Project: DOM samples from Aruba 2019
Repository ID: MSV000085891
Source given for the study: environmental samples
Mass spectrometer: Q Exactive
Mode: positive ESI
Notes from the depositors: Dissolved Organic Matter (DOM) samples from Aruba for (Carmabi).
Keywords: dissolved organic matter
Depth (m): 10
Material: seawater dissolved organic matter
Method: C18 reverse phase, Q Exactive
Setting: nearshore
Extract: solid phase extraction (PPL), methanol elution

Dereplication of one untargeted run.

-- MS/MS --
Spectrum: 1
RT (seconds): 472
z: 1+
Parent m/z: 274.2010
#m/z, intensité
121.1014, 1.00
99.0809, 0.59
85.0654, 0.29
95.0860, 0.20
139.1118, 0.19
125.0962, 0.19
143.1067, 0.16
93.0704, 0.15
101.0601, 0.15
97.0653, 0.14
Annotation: Composition C14H28NO4+; not identified further. (p = 0.98).
Peak assignments: m/z 85.0654 C5H9O+; m/z 93.0704 C7H9+; m/z 95.0860 C7H11+; m/z 97.0653 C6H9O+; m/z 99.0809 C6H11O+; m/z 101.0601 C5H9O2+; m/z 121.1014 C9H13+; m/z 125.0962 C8H13O+; m/z 139.1118 C9H15O+; m/z 143.1067 C8H15O2+

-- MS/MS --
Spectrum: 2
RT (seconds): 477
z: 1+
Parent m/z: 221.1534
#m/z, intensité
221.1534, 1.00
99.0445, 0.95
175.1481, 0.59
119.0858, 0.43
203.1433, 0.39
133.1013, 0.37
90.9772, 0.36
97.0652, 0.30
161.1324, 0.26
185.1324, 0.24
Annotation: Composition C14H21O2+; not identified further. (p = 1.00).
Peak assignments: m/z 97.0652 C6H9O+; m/z 99.0445 C5H7O2+; m/z 119.0858 C9H11+; m/z 133.1013 C10H13+ (loss of C4H8O2); m/z 161.1324 C12H17+ (loss of C2H4O2); m/z 175.1481 C13H19+ (loss of CH2O2); m/z 185.1324 C14H17+ (loss of 2 H2O); m/z 203.1433 C14H19O+ (loss of H2O); m/z 221.1534 C14H21O2+ precursor

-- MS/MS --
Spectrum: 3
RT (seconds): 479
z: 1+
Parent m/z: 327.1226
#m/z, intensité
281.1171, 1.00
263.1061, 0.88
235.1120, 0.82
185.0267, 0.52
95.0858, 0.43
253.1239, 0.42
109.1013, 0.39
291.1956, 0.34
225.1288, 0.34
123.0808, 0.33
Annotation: Composition C19H19O5+; not identified further. (p = 1.00).
Peak assignments: m/z 95.0858 C7H11+; m/z 109.1013 C8H13+; m/z 123.0808 C8H11O+; m/z 235.1120 C17H15O+ (loss of C2H4O4); m/z 281.1171 C18H17O3+ (loss of CH2O2)

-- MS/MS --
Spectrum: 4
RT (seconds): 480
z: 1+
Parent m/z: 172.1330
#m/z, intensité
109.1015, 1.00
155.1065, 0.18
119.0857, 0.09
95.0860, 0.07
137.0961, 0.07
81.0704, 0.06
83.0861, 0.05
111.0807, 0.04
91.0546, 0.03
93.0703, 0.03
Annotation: Composition C9H18NO2+; not identified further. (p = 1.00).
Peak assignments: m/z 81.0704 C6H9+ (loss of C3H9NO2); m/z 83.0861 C6H11+ (loss of C3H7NO2); m/z 95.0860 C7H11+ (loss of C2H7NO2); m/z 109.1015 C8H13+ (loss of CH5NO2); m/z 111.0807 C7H11O+ (loss of C2H7NO); m/z 119.0857 C9H11+ (loss of 2 H2O + NH3); m/z 137.0961 C9H13O+ (loss of H2O + NH3); m/z 155.1065 C9H15O2+ (loss of NH3)

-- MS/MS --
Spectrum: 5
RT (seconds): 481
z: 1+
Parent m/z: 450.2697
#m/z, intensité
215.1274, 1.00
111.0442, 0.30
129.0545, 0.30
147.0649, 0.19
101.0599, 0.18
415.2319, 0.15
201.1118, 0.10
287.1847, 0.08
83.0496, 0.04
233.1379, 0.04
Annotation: Likely formula C21H36O9 ([M+NH4]+, ion C21H40NO9+). (p = 0.99).
Peak assignments: m/z 83.0496 C5H7O+; m/z 101.0599 C5H9O2+; m/z 111.0442 C6H7O2+; m/z 129.0545 C6H9O3+; m/z 147.0649 C6H11O4+; m/z 201.1118 C10H17O4+; m/z 215.1274 C11H19O4+

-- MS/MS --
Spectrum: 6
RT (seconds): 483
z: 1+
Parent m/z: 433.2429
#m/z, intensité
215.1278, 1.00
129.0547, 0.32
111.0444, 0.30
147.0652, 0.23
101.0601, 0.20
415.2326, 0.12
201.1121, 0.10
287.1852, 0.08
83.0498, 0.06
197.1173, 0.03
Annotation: Composition C21H37O9+; not identified further. (p = 0.96).
Peak assignments: m/z 83.0498 C5H7O+; m/z 101.0601 C5H9O2+; m/z 111.0444 C6H7O2+; m/z 129.0547 C6H9O3+; m/z 147.0652 C6H11O4+; m/z 201.1121 C10H17O4+; m/z 215.1278 C11H19O4+; m/z 287.1852 C15H27O5+; m/z 415.2326 C21H35O8+ (loss of H2O)

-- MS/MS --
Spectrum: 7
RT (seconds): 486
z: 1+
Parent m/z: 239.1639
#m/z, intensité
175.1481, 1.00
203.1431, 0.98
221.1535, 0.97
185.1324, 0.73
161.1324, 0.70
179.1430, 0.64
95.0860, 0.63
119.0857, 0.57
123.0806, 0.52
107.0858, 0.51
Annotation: Composition C14H23O3+; not identified further. (p = 1.00).
Peak assignments: m/z 95.0860 C7H11+; m/z 107.0858 C8H11+; m/z 119.0857 C9H11+; m/z 123.0806 C8H11O+; m/z 161.1324 C12H17+ (loss of C2H6O3); m/z 175.1481 C13H19+ (loss of CH2O2 + H2O); m/z 179.1430 C12H19O+ (loss of C2H4O2); m/z 185.1324 C14H17+ (loss of 3 H2O); m/z 203.1431 C14H19O+ (loss of 2 H2O); m/z 221.1535 C14H21O2+ (loss of H2O)

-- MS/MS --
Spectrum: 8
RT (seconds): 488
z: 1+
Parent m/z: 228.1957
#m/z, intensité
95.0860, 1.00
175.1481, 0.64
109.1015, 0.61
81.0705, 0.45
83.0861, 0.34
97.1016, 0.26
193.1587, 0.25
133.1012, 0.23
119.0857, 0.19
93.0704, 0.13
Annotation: Composition C13H26NO2+; not identified further. (p = 1.00).
Peak assignments: m/z 81.0705 C6H9+; m/z 83.0861 C6H11+; m/z 93.0704 C7H9+; m/z 95.0860 C7H11+; m/z 97.1016 C7H13+; m/z 109.1015 C8H13+; m/z 119.0857 C9H11+; m/z 133.1012 C10H13+ (loss of C3H13NO2); m/z 175.1481 C13H19+ (loss of 2 H2O + NH3); m/z 193.1587 C13H21O+ (loss of H2O + NH3)

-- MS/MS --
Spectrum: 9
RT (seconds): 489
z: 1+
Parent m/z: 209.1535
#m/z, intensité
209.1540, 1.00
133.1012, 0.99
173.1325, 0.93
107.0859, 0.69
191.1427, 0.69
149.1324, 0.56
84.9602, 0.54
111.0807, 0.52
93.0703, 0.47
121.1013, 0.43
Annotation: Composition C13H21O2+; not identified further. (p = 1.00).
Peak assignments: m/z 93.0703 C7H9+; m/z 107.0859 C8H11+; m/z 111.0807 C7H11O+ (loss of C6H10O); m/z 121.1013 C9H13+ (loss of C4H8O2); m/z 133.1012 C10H13+ (loss of C3H8O2); m/z 149.1324 C11H17+ (loss of C2H4O2); m/z 173.1325 C13H17+ (loss of 2 H2O); m/z 191.1427 C13H19O+ (loss of H2O); m/z 209.1540 C13H21O2+ precursor

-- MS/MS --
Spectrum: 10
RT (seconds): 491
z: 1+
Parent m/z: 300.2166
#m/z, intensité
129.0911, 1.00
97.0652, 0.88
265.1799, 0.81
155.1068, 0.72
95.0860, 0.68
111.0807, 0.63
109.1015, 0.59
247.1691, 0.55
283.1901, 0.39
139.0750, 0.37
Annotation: Composition C16H30NO4+; not identified further. (p = 0.96).
Peak assignments: m/z 95.0860 C7H11+; m/z 97.0652 C6H9O+; m/z 109.1015 C8H13+; m/z 111.0807 C7H11O+; m/z 129.0911 C7H13O2+; m/z 139.0750 C8H11O2+; m/z 155.1068 C9H15O2+; m/z 247.1691 C16H23O2+ (loss of 2 H2O + NH3); m/z 265.1799 C16H25O3+ (loss of H2O + NH3); m/z 283.1901 C16H27O4+ (loss of NH3)

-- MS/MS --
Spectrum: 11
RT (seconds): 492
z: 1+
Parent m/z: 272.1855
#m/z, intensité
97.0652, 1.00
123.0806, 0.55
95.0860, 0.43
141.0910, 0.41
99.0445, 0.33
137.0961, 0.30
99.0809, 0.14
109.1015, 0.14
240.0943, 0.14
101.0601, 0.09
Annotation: Composition C14H26NO4+; not identified further. (p = 1.00).
Peak assignments: m/z 95.0860 C7H11+; m/z 97.0652 C6H9O+; m/z 99.0445 C5H7O2+; m/z 99.0809 C6H11O+; m/z 101.0601 C5H9O2+; m/z 109.1015 C8H13+; m/z 123.0806 C8H11O+; m/z 137.0961 C9H13O+; m/z 141.0910 C8H13O2+

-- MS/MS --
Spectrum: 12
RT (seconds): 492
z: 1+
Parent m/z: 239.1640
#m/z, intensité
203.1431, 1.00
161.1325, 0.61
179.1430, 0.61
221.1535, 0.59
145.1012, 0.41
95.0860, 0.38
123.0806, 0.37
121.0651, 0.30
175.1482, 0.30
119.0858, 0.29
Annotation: Composition C14H23O3+; not identified further. (p = 1.00).
Peak assignments: m/z 95.0860 C7H11+; m/z 119.0858 C9H11+; m/z 121.0651 C8H9O+; m/z 123.0806 C8H11O+; m/z 145.1012 C11H13+ (loss of C3H10O3); m/z 161.1325 C12H17+ (loss of C2H6O3); m/z 175.1482 C13H19+ (loss of CH2O2 + H2O); m/z 179.1430 C12H19O+ (loss of C2H4O2); m/z 203.1431 C14H19O+ (loss of 2 H2O); m/z 221.1535 C14H21O2+ (loss of H2O)

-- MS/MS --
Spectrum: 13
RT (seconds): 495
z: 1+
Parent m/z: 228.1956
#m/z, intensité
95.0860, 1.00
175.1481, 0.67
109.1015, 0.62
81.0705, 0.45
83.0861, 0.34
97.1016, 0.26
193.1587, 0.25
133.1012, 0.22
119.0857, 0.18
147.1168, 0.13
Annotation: Composition C13H26NO2+; not identified further. Class: Fatty Acyls. (p = 1.00).
Peak assignments: m/z 81.0705 C6H9+; m/z 83.0861 C6H11+; m/z 95.0860 C7H11+; m/z 97.1016 C7H13+; m/z 109.1015 C8H13+; m/z 119.0857 C9H11+; m/z 133.1012 C10H13+ (loss of C3H13NO2); m/z 147.1168 C11H15+ (loss of C2H11NO2); m/z 175.1481 C13H19+ (loss of 2 H2O + NH3); m/z 193.1587 C13H21O+ (loss of H2O + NH3)

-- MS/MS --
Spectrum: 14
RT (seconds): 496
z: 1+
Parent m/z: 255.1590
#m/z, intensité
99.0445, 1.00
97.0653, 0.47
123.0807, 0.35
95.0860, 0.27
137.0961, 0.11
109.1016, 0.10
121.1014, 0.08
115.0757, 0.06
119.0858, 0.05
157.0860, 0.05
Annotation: Composition C14H23O4+; not identified further. (p = 0.99).
Peak assignments: m/z 95.0860 C7H11+; m/z 97.0653 C6H9O+; m/z 99.0445 C5H7O2+; m/z 109.1016 C8H13+; m/z 115.0757 C6H11O2+; m/z 119.0858 C9H11+; m/z 121.1014 C9H13+; m/z 123.0807 C8H11O+; m/z 137.0961 C9H13O+; m/z 157.0860 C8H13O3+ (loss of C6H10O)

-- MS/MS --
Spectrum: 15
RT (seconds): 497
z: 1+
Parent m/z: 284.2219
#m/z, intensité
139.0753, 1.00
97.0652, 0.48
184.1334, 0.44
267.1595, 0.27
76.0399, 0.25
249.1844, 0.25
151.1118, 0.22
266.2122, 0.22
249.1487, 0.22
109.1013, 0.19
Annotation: Composition C16H30NO3+; not identified further. (p = 0.99).
Peak assignments: m/z 76.0399 C2H6NO2+; m/z 97.0652 C6H9O+; m/z 109.1013 C8H13+; m/z 139.0753 C8H11O2+; m/z 151.1118 C10H15O+; m/z 184.1334 C10H18NO2+; m/z 249.1844 C16H25O2+ (loss of H2O + NH3); m/z 266.2122 C16H28NO2+ (loss of H2O)

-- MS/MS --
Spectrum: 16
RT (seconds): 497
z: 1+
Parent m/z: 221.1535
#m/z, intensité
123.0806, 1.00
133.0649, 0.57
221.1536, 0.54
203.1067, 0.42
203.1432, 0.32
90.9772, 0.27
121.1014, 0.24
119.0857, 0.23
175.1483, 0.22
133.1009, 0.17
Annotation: Composition C14H21O2+; not identified further. (p = 1.00).
Peak assignments: m/z 119.0857 C9H11+; m/z 121.1014 C9H13+; m/z 123.0806 C8H11O+ (loss of C6H10O); m/z 133.0649 C9H9O+ (loss of C5H12O); m/z 133.1009 C10H13+ (loss of C4H8O2); m/z 175.1483 C13H19+ (loss of CH2O2); m/z 203.1432 C14H19O+ (loss of H2O); m/z 221.1536 C14H21O2+ precursor

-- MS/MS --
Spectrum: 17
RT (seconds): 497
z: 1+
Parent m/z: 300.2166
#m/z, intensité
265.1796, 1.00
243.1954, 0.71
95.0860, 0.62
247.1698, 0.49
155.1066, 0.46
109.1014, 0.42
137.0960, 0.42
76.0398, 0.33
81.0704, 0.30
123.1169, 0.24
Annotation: Composition C16H30NO4+; not identified further. Class: Carboxylic acids and derivatives. (p = 1.00).
Peak assignments: m/z 76.0398 C2H6NO2+; m/z 81.0704 C6H9+; m/z 95.0860 C7H11+; m/z 109.1014 C8H13+; m/z 123.1169 C9H15+; m/z 137.0960 C9H13O+; m/z 155.1066 C9H15O2+; m/z 243.1954 C14H27O3+ (loss of C2H3NO); m/z 247.1698 C16H23O2+ (loss of 2 H2O + NH3); m/z 265.1796 C16H25O3+ (loss of H2O + NH3)

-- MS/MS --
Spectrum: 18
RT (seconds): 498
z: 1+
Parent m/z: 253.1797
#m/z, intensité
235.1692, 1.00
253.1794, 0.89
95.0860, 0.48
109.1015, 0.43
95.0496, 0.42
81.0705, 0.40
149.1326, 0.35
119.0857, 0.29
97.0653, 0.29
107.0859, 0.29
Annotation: Likely formula C15H24O3 ([M+H]+, ion C15H25O3+). (p = 0.77).
Peak assignments: m/z 81.0705 C6H9+; m/z 95.0496 C6H7O+; m/z 95.0860 C7H11+; m/z 97.0653 C6H9O+; m/z 107.0859 C8H11+; m/z 109.1015 C8H13+; m/z 119.0857 C9H11+; m/z 149.1326 C11H17+; m/z 235.1692 C15H23O2+ (loss of H2O); m/z 253.1794 C15H25O3+ precursor

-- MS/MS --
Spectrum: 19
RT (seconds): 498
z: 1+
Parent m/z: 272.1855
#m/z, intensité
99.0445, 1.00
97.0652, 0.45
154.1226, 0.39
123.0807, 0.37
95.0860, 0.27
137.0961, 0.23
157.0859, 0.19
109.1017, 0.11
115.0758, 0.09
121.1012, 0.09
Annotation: Composition C14H26NO4+; not identified further. (p = 1.00).
Peak assignments: m/z 95.0860 C7H11+; m/z 97.0652 C6H9O+; m/z 99.0445 C5H7O2+; m/z 109.1017 C8H13+; m/z 115.0758 C6H11O2+; m/z 121.1012 C9H13+; m/z 123.0807 C8H11O+; m/z 137.0961 C9H13O+; m/z 154.1226 C9H16NO+; m/z 157.0859 C8H13O3+

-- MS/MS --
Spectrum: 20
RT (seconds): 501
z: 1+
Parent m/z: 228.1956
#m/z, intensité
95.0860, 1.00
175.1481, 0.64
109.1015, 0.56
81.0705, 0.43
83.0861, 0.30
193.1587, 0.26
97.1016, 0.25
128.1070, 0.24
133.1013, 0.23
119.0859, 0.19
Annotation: Composition C13H26NO2+; not identified further. Class: Fatty Acyls. (p = 1.00).
Peak assignments: m/z 81.0705 C6H9+; m/z 83.0861 C6H11+; m/z 95.0860 C7H11+; m/z 97.1016 C7H13+; m/z 109.1015 C8H13+; m/z 119.0859 C9H11+; m/z 128.1070 C7H14NO+; m/z 133.1013 C10H13+ (loss of C3H13NO2); m/z 175.1481 C13H19+ (loss of 2 H2O + NH3); m/z 193.1587 C13H21O+ (loss of H2O + NH3)
